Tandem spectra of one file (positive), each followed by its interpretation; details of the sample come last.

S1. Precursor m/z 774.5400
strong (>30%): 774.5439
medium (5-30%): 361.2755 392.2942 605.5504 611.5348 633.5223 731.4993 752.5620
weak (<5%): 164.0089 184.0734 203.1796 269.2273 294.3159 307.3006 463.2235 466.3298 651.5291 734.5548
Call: Ion formula C43H78NNaO7P+; adduct and structure open. Class: Glycerophospholipids. This ion alone may not settle the call. Elutes at 7.3 min.
Peak assignments: 164.0089 C2H8NNaO4P+; 203.1796 C15H23+; 269.2273 C20H29+; 294.3159 C20H40N+; 307.3006 C21H39O+; 361.2755 C23H37O3+; 463.2235 C23H37NaO6P+; 633.5223 C41H70NaO3+ loss of C2H8NO4P; 731.4993 C41H73NaO7P+ loss of C2H5N; 734.5548 C43H77NO6P+ loss of HNaO; 774.5439 C43H78NNaO7P+ precursor

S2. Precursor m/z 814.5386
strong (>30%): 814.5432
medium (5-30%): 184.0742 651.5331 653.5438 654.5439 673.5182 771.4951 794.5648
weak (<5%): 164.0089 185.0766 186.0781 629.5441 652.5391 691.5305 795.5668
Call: Ion formula C45H78NNaO8P+; adduct and structure open. Class: Glycerophospholipids. Elutes at 6.8 min.
Peak assignments: 164.0089 C2H8NNaO4P+; 673.5182 C43H70NaO4+ loss of C2H8NO4P; 771.4951 C43H73NaO8P+ loss of C2H5N; 814.5432 C45H78NNaO8P+ precursor

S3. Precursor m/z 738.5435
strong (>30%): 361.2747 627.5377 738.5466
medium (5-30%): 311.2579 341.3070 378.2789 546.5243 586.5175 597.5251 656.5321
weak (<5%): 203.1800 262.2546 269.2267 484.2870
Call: Ion formula probably C42H77NO7P+. Elutes at 7.0 min.
Peak assignments: 262.2546 C18H32N+; 311.2579 C19H35O3+; 341.3070 C21H41O3+; 361.2747 C23H37O3+; 484.2870 C25H43NO6P+; 546.5243 C36H68NO2+ loss of C6H9O5P; 597.5251 C40H69O3+ loss of C2H8NO4P; 627.5377 C41H71O4+ loss of CH6NO3P; 738.5466 C42H77NO7P+ precursor

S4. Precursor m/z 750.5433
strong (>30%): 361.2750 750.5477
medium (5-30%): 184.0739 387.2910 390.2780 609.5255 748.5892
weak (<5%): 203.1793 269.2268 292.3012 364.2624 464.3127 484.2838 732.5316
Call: Ion formula C43H77NO7P+; adduct and structure open. Class: Glycerophospholipids. Elutes at 6.7 min.
Peak assignments: 184.0739 C5H15NO4P+; 203.1793 C15H23+; 361.2750 C23H37O3+; 387.2910 C25H39O3+; 484.2838 C25H43NO6P+; 609.5255 C41H69O3+ loss of C2H8NO4P; 732.5316 C43H75NO6P+ loss of H2O; 750.5477 C43H77NO7P+ precursor

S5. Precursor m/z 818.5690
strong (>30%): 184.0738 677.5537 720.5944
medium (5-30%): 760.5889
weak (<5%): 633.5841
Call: Ion formula C47H81NO8P+; adduct and structure open. Class: Glycerophospholipids. Elutes at 6.9 min.
Peak assignments: 184.0738 C5H15NO4P+; 677.5537 C45H73O4+ loss of C2H8NO4P; 720.5944 C47H78NO4+ loss of H3PO4

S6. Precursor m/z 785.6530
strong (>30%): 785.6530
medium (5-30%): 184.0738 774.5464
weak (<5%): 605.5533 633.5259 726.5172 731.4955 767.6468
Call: Level 3: SM 40:2;O2 | C45H89N2O6P | [M+H]+. Elutes at 7.3 min.
Peak assignments: 184.0738 C5H15NO4P+; 785.6530 C45H90N2O6P+ precursor

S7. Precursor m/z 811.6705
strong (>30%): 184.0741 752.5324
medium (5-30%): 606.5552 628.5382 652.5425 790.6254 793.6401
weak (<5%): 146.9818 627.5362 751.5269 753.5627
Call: C47H92N2O6P+; most likely C47H91N2O6P as [M+H]+. No structure assigned. Class: Sphingolipids. Elutes at 7.2 min.
Peak assignments: 184.0741 C5H15NO4P+; 652.5425 C39H75NO4P+ loss of C8H17NO2; 793.6401 C47H88NO6P+•

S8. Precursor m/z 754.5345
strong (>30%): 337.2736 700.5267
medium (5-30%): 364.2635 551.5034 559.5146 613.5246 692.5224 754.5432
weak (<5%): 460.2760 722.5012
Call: C42H77NO8P+; most likely C42H76NO8P as [M+H]+. No structure assigned. Class: Glycerophospholipids. Elutes at 6.7 min.
Peak assignments: 337.2736 C21H37O3+; 551.5034 C35H67O4+; 613.5246 C40H69O4+ loss of C2H8NO4P; 700.5267 C39H75NO7P+ loss of C3H2O; 754.5432 C42H77NO8P+ precursor

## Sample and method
Organism: Mus musculus
Sex: female
Material: retinal tissue
Method: QTOF positive mode
Time: 1 year old
Data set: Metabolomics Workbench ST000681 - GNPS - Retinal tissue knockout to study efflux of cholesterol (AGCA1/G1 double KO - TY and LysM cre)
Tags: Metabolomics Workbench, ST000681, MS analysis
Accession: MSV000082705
